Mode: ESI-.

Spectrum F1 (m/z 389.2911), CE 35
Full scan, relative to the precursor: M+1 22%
x 59.0135 | RelativeIntensity 100 | id C2H3O2-
x 86.9820 | RelativeIntensity 7
x 186.1732 | RelativeIntensity 7
x 271.7896 | RelativeIntensity 8
Ion formula C21H41O6-; adduct and structure open. tR 9.5 min.

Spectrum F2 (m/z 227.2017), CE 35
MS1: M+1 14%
x 59.0135 | RelativeIntensity 100 | id C2H3O2-
x 125.9992 | RelativeIntensity 5
x 148.9727 | RelativeIntensity 12
x 166.9831 | RelativeIntensity 20
x 227.2009 | RelativeIntensity 35 | id C14H27O2- (precursor)
Likely formula C14H28O2 ([M-H]-, ion C14H27O2-). Likely class: Fatty Acyls. tR 9.7 min.
Possible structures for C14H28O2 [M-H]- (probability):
11% Dodecyl acetate, CCCCCCCCCCCCOC(C)=O
10% Myristic acid, CCCCCCCCCCCCCC(=O)O
79% other

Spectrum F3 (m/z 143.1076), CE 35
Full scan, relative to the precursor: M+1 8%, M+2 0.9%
x 53.0206 | RelativeIntensity 3
x 54.9345 | RelativeIntensity 3
x 59.0135 | RelativeIntensity 100 | id C2H3O2-
x 64.9810 | RelativeIntensity 3
x 80.9163 | RelativeIntensity 3
x 125.9934 | RelativeIntensity 3
x 143.1073 | RelativeIntensity 41 | id C8H15O2- (precursor)
Likely formula C8H16O2 ([M-H]-, ion C8H15O2-). tR 9.5 min.
Possible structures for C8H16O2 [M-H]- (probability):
25% Hexyl acetate, CCCCCCOC(C)=O
75% other

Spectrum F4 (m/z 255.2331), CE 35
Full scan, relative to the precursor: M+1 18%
x 59.0135 | RelativeIntensity 100 | id C2H3O2-
x 60.0169 | RelativeIntensity 3
x 88.8978 | RelativeIntensity 3
x 116.9718 | RelativeIntensity 5
x 135.0710 | RelativeIntensity 3
x 233.2333 | RelativeIntensity 3
x 255.2326 | RelativeIntensity 99 | id C16H31O2- (precursor)
Likely formula C16H32O2 ([M-H]-, ion C16H31O2-). tR 9.2 min.
Possible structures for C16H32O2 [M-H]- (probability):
15% Tetradecyl acetate, CCCCCCCCCCCCCCOC(C)=O
4% tetradecan-2-yl acetate, CCCCCCCCCCCCC(C)OC(C)=O
4% tetradecan-6-yl acetate, CCCCCCCCC(CCCCC)OC(C)=O
3% tetradecan-7-yl acetate, CCCCCCCC(CCCCCC)OC(C)=O
74% other

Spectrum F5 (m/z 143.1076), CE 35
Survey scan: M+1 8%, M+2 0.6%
x 59.0135 | RelativeIntensity 100 | id C2H3O2-
x 80.9163 | RelativeIntensity 7
x 103.9977 | RelativeIntensity 3
x 129.8304 | RelativeIntensity 3
x 130.9972 | RelativeIntensity 3
x 139.8369 | RelativeIntensity 3
x 143.1072 | RelativeIntensity 42 | id C8H15O2- (precursor)
Likely formula C8H16O2 ([M-H]-, ion C8H15O2-). tR 9.6 min.
Possible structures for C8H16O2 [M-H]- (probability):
25% Hexyl acetate, CCCCCCOC(C)=O
75% other

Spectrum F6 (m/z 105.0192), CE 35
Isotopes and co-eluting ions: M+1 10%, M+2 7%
x 59.0135 | RelativeIntensity 100 | id C2H3O2-
Ion formula C3H5O4-; adduct and structure open. tR 10.0 min.

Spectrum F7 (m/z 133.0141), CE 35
x 53.9584 | RelativeIntensity 16
x 59.0135 | RelativeIntensity 100 | id C2H3O2-
x 71.0133 | RelativeIntensity 42 | id C3H3O2-
x 74.8969 | RelativeIntensity 15
x 79.9327 | RelativeIntensity 15
x 115.0032 | RelativeIntensity 37 | id C4H3O4-
Ion formula C4H5O5-; adduct and structure open. tR 10.0 min.

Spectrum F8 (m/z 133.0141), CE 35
x 59.0136 | RelativeIntensity 100 | id C2H3O2-
x 71.0134 | RelativeIntensity 51 | id C3H3O2-
x 115.0032 | RelativeIntensity 55 | id C4H3O4-
x 126.1034 | RelativeIntensity 17
x 133.0137 | RelativeIntensity 17 | id C4H5O5- (precursor)
Ion formula C4H5O5-; adduct and structure open. tR 9.3 min.

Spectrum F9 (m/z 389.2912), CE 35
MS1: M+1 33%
x 59.0135 | RelativeIntensity 100 | id C2H3O2-
x 63.0467 | RelativeIntensity 7
x 129.0902 | RelativeIntensity 7
x 139.9954 | RelativeIntensity 8
x 141.9113 | RelativeIntensity 9
Ion formula C21H41O6-; adduct and structure open. tR 10.1 min.

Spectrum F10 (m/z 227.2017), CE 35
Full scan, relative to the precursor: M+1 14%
x 59.0135 | RelativeIntensity 100 | id C2H3O2-
x 148.0252 | RelativeIntensity 5
x 166.9830 | RelativeIntensity 17
x 179.8830 | RelativeIntensity 6
x 227.2013 | RelativeIntensity 38 | id C14H27O2- (precursor)
Likely formula C14H28O2 ([M-H]-, ion C14H27O2-). tR 9.0 min.
Possible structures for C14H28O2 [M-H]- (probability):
29% Myristic acid, CCCCCCCCCCCCCC(=O)O
12% Dodecyl acetate, CCCCCCCCCCCCOC(C)=O
59% other

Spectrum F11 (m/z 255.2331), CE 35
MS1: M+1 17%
x 59.0135 | RelativeIntensity 100 | id C2H3O2-
x 89.0279 | RelativeIntensity 3
x 96.1134 | RelativeIntensity 2
x 120.1275 | RelativeIntensity 3
x 156.9901 | RelativeIntensity 4
x 159.0887 | RelativeIntensity 3
x 255.2327 | RelativeIntensity 89 | id C16H31O2- (precursor)
Likely formula C16H32O2 ([M-H]-, ion C16H31O2-). tR 9.4 min.
Possible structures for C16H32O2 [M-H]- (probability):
13% Tetradecyl acetate, CCCCCCCCCCCCCCOC(C)=O
4% tetradecan-2-yl acetate, CCCCCCCCCCCCC(C)OC(C)=O
3% tetradecan-6-yl acetate, CCCCCCCCC(CCCCC)OC(C)=O
3% tetradecan-7-yl acetate, CCCCCCCC(CCCCCC)OC(C)=O
77% other

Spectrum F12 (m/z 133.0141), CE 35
x 59.0135 | RelativeIntensity 100 | id C2H3O2-
x 71.0133 | RelativeIntensity 65 | id C3H3O2-
x 83.9527 | RelativeIntensity 17
x 99.0854 | RelativeIntensity 15
x 115.0033 | RelativeIntensity 40 | id C4H3O4-
x 123.9220 | RelativeIntensity 17
x 126.1261 | RelativeIntensity 18
Ion formula C4H5O5-; adduct and structure open. tR 9.5 min.

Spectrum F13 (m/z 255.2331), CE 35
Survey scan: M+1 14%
x 59.0135 | RelativeIntensity 100 | id C2H3O2-
x 144.1202 | RelativeIntensity 3
x 147.1132 | RelativeIntensity 3
x 156.9904 | RelativeIntensity 6
x 178.9903 | RelativeIntensity 3
x 206.7720 | RelativeIntensity 3
x 255.2327 | RelativeIntensity 94 | id C16H31O2- (precursor)
Ion formula C16H31O2-; adduct and structure open. tR 9.2 min.

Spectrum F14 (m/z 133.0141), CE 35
x 59.0135 | RelativeIntensity 100 | id C2H3O2-
x 71.0133 | RelativeIntensity 38 | id C3H3O2-
x 72.9925 | RelativeIntensity 17 | id C2HO3-
x 115.0031 | RelativeIntensity 32 | id C4H3O4-
x 120.1223 | RelativeIntensity 13
x 120.9183 | RelativeIntensity 14
Ion formula C4H5O5-; adduct and structure open. tR 10.1 min.

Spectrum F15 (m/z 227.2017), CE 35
x 55.9234 | RelativeIntensity 5
x 59.0135 | RelativeIntensity 100 | id C2H3O2-
x 92.8902 | RelativeIntensity 6
x 95.8580 | RelativeIntensity 5
x 104.0312 | RelativeIntensity 7
x 106.9372 | RelativeIntensity 6
x 148.9723 | RelativeIntensity 11
x 166.9830 | RelativeIntensity 19
x 227.2012 | RelativeIntensity 33 | id C14H27O2- (precursor)
Likely formula C14H28O2 ([M-H]-, ion C14H27O2-). Likely class: Fatty Acyls. tR 10.0 min.
Possible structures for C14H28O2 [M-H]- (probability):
11% Dodecyl acetate, CCCCCCCCCCCCOC(C)=O
10% Myristic acid, CCCCCCCCCCCCCC(=O)O
79% other

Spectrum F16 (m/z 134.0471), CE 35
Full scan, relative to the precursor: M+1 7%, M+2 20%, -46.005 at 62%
x 61.0471 | RelativeIntensity 48
x 96.1089 | RelativeIntensity 51
x 107.0358 | RelativeIntensity 100 | id C4H3N4-
x 134.0468 | RelativeIntensity 82 | id C5H4N5- (precursor)
Ion formula C5H4N5-; adduct and structure open. tR 9.7 min.

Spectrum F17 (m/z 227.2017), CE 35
x 59.0135 | RelativeIntensity 100 | id C2H3O2-
x 59.9007 | RelativeIntensity 5
x 137.0676 | RelativeIntensity 6
x 148.9723 | RelativeIntensity 9
x 166.9835 | RelativeIntensity 23
x 227.2013 | RelativeIntensity 40 | id C14H27O2- (precursor)
Likely formula C14H28O2 ([M-H]-, ion C14H27O2-). Likely class: Fatty Acyls. tR 10.2 min.
Possible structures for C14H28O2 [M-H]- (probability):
11% Dodecyl acetate, CCCCCCCCCCCCOC(C)=O
10% Myristic acid, CCCCCCCCCCCCCC(=O)O
79% other

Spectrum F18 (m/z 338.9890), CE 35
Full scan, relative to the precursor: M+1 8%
x 55.0165 | RelativeIntensity 19
x 59.0134 | RelativeIntensity 36 | id C2H3O2-
x 78.9585 | RelativeIntensity 42 | id O3P-
x 96.9692 | RelativeIntensity 100 | id H2O4P-
x 113.9860 | RelativeIntensity 17
Likely formula C6H14O12P2 ([M-H]-, ion C6H13O12P2-). tR 9.1 min.
Possible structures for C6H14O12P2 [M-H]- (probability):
30% 1,6-di-O-phosphono-fructose, O=C(COP(=O)(O)O)C(O)C(O)C(O)COP(=O)(O)O
12% Glucose-1,6-diphosphate, O=P(O)(O)OCC1OC(OP(=O)(O)O)C(O)C(O)C1O
7% Fructose 2,6-bisphosphate, O=P(O)(O)OCC1OC(CO)(OP(=O)(O)O)C(O)C1O
6% Fosfructose, O=P(O)(O)OCC1OC(O)(COP(=O)(O)O)C(O)C1O
45% other

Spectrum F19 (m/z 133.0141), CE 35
x 54.0108 | RelativeIntensity 14
x 59.0135 | RelativeIntensity 100 | id C2H3O2-
x 70.8945 | RelativeIntensity 15
x 71.0134 | RelativeIntensity 35 | id C3H3O2-
x 77.8756 | RelativeIntensity 12
x 81.0338 | RelativeIntensity 13
x 110.0888 | RelativeIntensity 15
x 115.0031 | RelativeIntensity 44 | id C4H3O4-
Ion formula C4H5O5-; adduct and structure open. tR 10.2 min.

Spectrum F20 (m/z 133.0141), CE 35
x 59.0135 | RelativeIntensity 100 | id C2H3O2-
x 63.0627 | RelativeIntensity 15
x 71.0134 | RelativeIntensity 46 | id C3H3O2-
x 71.0685 | RelativeIntensity 13
x 115.0030 | RelativeIntensity 52 | id C4H3O4-
Ion formula C4H5O5-; adduct and structure open. tR 9.7 min.

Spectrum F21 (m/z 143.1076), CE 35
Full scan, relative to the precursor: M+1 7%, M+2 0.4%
x 54.9588 | RelativeIntensity 3
x 54.9609 | RelativeIntensity 3
x 59.0135 | RelativeIntensity 100 | id C2H3O2-
x 66.9106 | RelativeIntensity 4
x 80.9164 | RelativeIntensity 7
x 83.0322 | RelativeIntensity 3
x 127.0739 | RelativeIntensity 3
x 143.1073 | RelativeIntensity 39 | id C8H15O2- (precursor)
Likely formula C8H16O2 ([M-H]-, ion C8H15O2-). tR 10.0 min.
Possible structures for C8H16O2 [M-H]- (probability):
25% Hexyl acetate, CCCCCCOC(C)=O
75% other

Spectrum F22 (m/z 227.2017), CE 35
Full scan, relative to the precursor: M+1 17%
x 59.0135 | RelativeIntensity 100 | id C2H3O2-
x 148.9726 | RelativeIntensity 13
x 166.9837 | RelativeIntensity 29
x 188.9364 | RelativeIntensity 6
x 211.1677 | RelativeIntensity 7
x 227.2011 | RelativeIntensity 44 | id C14H27O2- (precursor)
Likely formula C14H28O2 ([M-H]-, ion C14H27O2-). tR 9.3 min.
Possible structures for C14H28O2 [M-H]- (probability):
11% Dodecyl acetate, CCCCCCCCCCCCOC(C)=O
10% Myristic acid, CCCCCCCCCCCCCC(=O)O
79% other

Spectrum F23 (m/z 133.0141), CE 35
x 59.0136 | RelativeIntensity 100 | id C2H3O2-
x 71.0133 | RelativeIntensity 61 | id C3H3O2-
x 96.0518 | RelativeIntensity 17
x 115.0030 | RelativeIntensity 72 | id C4H3O4-
x 128.0130 | RelativeIntensity 19
Ion formula C4H5O5-; adduct and structure open. tR 9.4 min.

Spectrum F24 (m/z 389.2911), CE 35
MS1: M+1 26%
x 59.0135 | RelativeIntensity 100 | id C2H3O2-
x 70.8961 | RelativeIntensity 9
x 90.0262 | RelativeIntensity 8
x 146.1170 | RelativeIntensity 8
x 287.9346 | RelativeIntensity 8
Ion formula C21H41O6-; adduct and structure open. tR 9.6 min.

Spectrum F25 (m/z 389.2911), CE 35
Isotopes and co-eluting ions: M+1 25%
x 59.0135 | RelativeIntensity 100 | id C2H3O2-
x 59.9000 | RelativeIntensity 6
x 70.9957 | RelativeIntensity 7
x 124.9116 | RelativeIntensity 7
x 312.3638 | RelativeIntensity 7
Ion formula C21H41O6-; adduct and structure open. tR 9.2 min.

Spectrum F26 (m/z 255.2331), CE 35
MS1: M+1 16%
x 59.0135 | RelativeIntensity 100 | id C2H3O2-
x 121.0420 | RelativeIntensity 2
x 123.9012 | RelativeIntensity 3
x 156.9901 | RelativeIntensity 5
x 255.2327 | RelativeIntensity 88 | id C16H31O2- (precursor)
Ion formula C16H31O2-; adduct and structure open. tR 10.1 min.
Possible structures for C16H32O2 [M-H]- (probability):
8% tetradecan-2-yl acetate, CCCCCCCCCCCCC(C)OC(C)=O
7% Tetradecyl acetate, CCCCCCCCCCCCCCOC(C)=O
5% tetradecan-6-yl acetate, CCCCCCCCC(CCCCC)OC(C)=O
5% tetradecan-7-yl acetate, CCCCCCCC(CCCCCC)OC(C)=O
75% other

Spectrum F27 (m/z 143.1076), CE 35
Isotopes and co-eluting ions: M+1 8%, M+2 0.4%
x 59.0135 | RelativeIntensity 100 | id C2H3O2-
x 69.9571 | RelativeIntensity 3
x 79.0615 | RelativeIntensity 2
x 80.9164 | RelativeIntensity 6
x 96.9344 | RelativeIntensity 2
x 135.8182 | RelativeIntensity 3
x 143.1072 | RelativeIntensity 35 | id C8H15O2- (precursor)
Likely formula C8H16O2 ([M-H]-, ion C8H15O2-). tR 9.8 min.
Possible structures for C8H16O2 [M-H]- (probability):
25% Hexyl acetate, CCCCCCOC(C)=O
75% other

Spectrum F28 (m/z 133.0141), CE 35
x 59.0136 | RelativeIntensity 100 | id C2H3O2-
x 68.0039 | RelativeIntensity 18
x 71.0133 | RelativeIntensity 69 | id C3H3O2-
x 74.9026 | RelativeIntensity 15
x 78.9949 | RelativeIntensity 16
x 96.9691 | RelativeIntensity 18
x 115.0030 | RelativeIntensity 53 | id C4H3O4-
x 119.9461 | RelativeIntensity 18
x 126.8330 | RelativeIntensity 16
Ion formula C4H5O5-; adduct and structure open. tR 9.4 min.

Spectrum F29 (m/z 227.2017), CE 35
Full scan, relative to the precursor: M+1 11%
x 59.0135 | RelativeIntensity 100 | id C2H3O2-
x 68.1008 | RelativeIntensity 6
x 69.9825 | RelativeIntensity 5
x 74.9949 | RelativeIntensity 5
x 133.0562 | RelativeIntensity 6
x 148.9729 | RelativeIntensity 6
x 153.8836 | RelativeIntensity 6
x 166.9830 | RelativeIntensity 22
x 227.2011 | RelativeIntensity 34 | id C14H27O2- (precursor)
Likely formula C14H28O2 ([M-H]-, ion C14H27O2-). tR 9.8 min.
Possible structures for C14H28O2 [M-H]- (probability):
11% Dodecyl acetate, CCCCCCCCCCCCOC(C)=O
10% Myristic acid, CCCCCCCCCCCCCC(=O)O
79% other

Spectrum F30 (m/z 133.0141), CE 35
x 59.0135 | RelativeIntensity 100 | id C2H3O2-
x 61.0493 | RelativeIntensity 15
x 71.0134 | RelativeIntensity 36 | id C3H3O2-
x 112.8646 | RelativeIntensity 18
x 115.0032 | RelativeIntensity 53 | id C4H3O4-
Ion formula C4H5O5-; adduct and structure open. tR 10.3 min.

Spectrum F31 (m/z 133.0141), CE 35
x 59.0135 | RelativeIntensity 100 | id C2H3O2-
x 71.0133 | RelativeIntensity 75 | id C3H3O2-
x 72.9926 | RelativeIntensity 29 | id C2HO3-
x 74.9732 | RelativeIntensity 18
x 115.0031 | RelativeIntensity 68 | id C4H3O4-
x 119.9043 | RelativeIntensity 15
Ion formula C4H5O5-; adduct and structure open. tR 9.2 min.

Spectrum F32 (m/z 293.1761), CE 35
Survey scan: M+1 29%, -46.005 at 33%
x 96.9690 | RelativeIntensity 64
x 220.1461 | RelativeIntensity 59 | id C14H20O2-•
x 221.1546 | RelativeIntensity 100 | id C14H21O2-
x 236.1048 | RelativeIntensity 58 | id C13H16O4-•
x 282.2811 | RelativeIntensity 16
Ion formula C17H25O4-; adduct and structure open. tR 9.7 min.

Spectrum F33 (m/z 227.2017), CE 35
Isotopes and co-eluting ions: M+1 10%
x 59.0135 | RelativeIntensity 100 | id C2H3O2-
x 81.9087 | RelativeIntensity 7
x 96.0969 | RelativeIntensity 6
x 148.0255 | RelativeIntensity 7
x 148.9728 | RelativeIntensity 15
x 166.9832 | RelativeIntensity 18
x 168.2161 | RelativeIntensity 6
x 227.2012 | RelativeIntensity 36 | id C14H27O2- (precursor)
Likely formula C14H28O2 ([M-H]-, ion C14H27O2-). tR 9.6 min.
Possible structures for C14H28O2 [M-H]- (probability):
11% Dodecyl acetate, CCCCCCCCCCCCOC(C)=O
10% Myristic acid, CCCCCCCCCCCCCC(=O)O
79% other

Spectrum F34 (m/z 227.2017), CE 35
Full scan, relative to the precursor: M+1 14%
x 59.0135 | RelativeIntensity 100 | id C2H3O2-
x 62.9721 | RelativeIntensity 6
x 96.8785 | RelativeIntensity 6
x 142.1431 | RelativeIntensity 6
x 148.9725 | RelativeIntensity 8
x 166.9832 | RelativeIntensity 21
x 195.9449 | RelativeIntensity 7
x 227.2009 | RelativeIntensity 54 | id C14H27O2- (precursor)
Likely formula C14H28O2 ([M-H]-, ion C14H27O2-). Likely class: Fatty Acyls. tR 9.3 min.
Possible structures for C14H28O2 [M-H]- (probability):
11% Dodecyl acetate, CCCCCCCCCCCCOC(C)=O
10% Myristic acid, CCCCCCCCCCCCCC(=O)O
79% other

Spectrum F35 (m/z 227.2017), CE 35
x 59.0135 | RelativeIntensity 100 | id C2H3O2-
x 62.0845 | RelativeIntensity 6
x 93.9733 | RelativeIntensity 6
x 101.0118 | RelativeIntensity 5
x 137.8587 | RelativeIntensity 6
x 148.9725 | RelativeIntensity 9
x 166.9833 | RelativeIntensity 25
x 227.2013 | RelativeIntensity 41 | id C14H27O2- (precursor)
Likely formula C14H28O2 ([M-H]-, ion C14H27O2-). tR 9.2 min.
Possible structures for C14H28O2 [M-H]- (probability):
11% Dodecyl acetate, CCCCCCCCCCCCOC(C)=O
10% Myristic acid, CCCCCCCCCCCCCC(=O)O
79% other

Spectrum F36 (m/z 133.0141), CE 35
x 59.0135 | RelativeIntensity 100 | id C2H3O2-
x 71.0135 | RelativeIntensity 80 | id C3H3O2-
x 115.0031 | RelativeIntensity 53 | id C4H3O4-
x 133.0134 | RelativeIntensity 16 | id C4H5O5- (precursor)
Ion formula C4H5O5-; adduct and structure open. tR 9.1 min.

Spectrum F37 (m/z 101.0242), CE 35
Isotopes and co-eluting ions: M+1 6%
x 57.0341 | RelativeIntensity 24 | id C3H5O-
x 59.0134 | RelativeIntensity 100 | id C2H3O2-
x 60.0167 | RelativeIntensity 29
x 80.8855 | RelativeIntensity 29
x 99.0852 | RelativeIntensity 25
Ion formula C4H5O3-; adduct and structure open. tR 10.1 min.

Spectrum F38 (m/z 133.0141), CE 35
x 59.0135 | RelativeIntensity 100 | id C2H3O2-
x 65.9406 | RelativeIntensity 20
x 71.0134 | RelativeIntensity 48 | id C3H3O2-
x 115.0031 | RelativeIntensity 62 | id C4H3O4-
Ion formula C4H5O5-; adduct and structure open. tR 9.9 min.

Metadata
Sample origin: Vibrio cholerae
MS platform: Thermo Fusion Orbitrap
Study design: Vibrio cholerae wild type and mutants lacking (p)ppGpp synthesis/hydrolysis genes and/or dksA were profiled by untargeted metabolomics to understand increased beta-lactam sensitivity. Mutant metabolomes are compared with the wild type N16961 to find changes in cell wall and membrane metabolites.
Method: hilic neg
Strain: N16961 background
Material: bacterial cells
Sample: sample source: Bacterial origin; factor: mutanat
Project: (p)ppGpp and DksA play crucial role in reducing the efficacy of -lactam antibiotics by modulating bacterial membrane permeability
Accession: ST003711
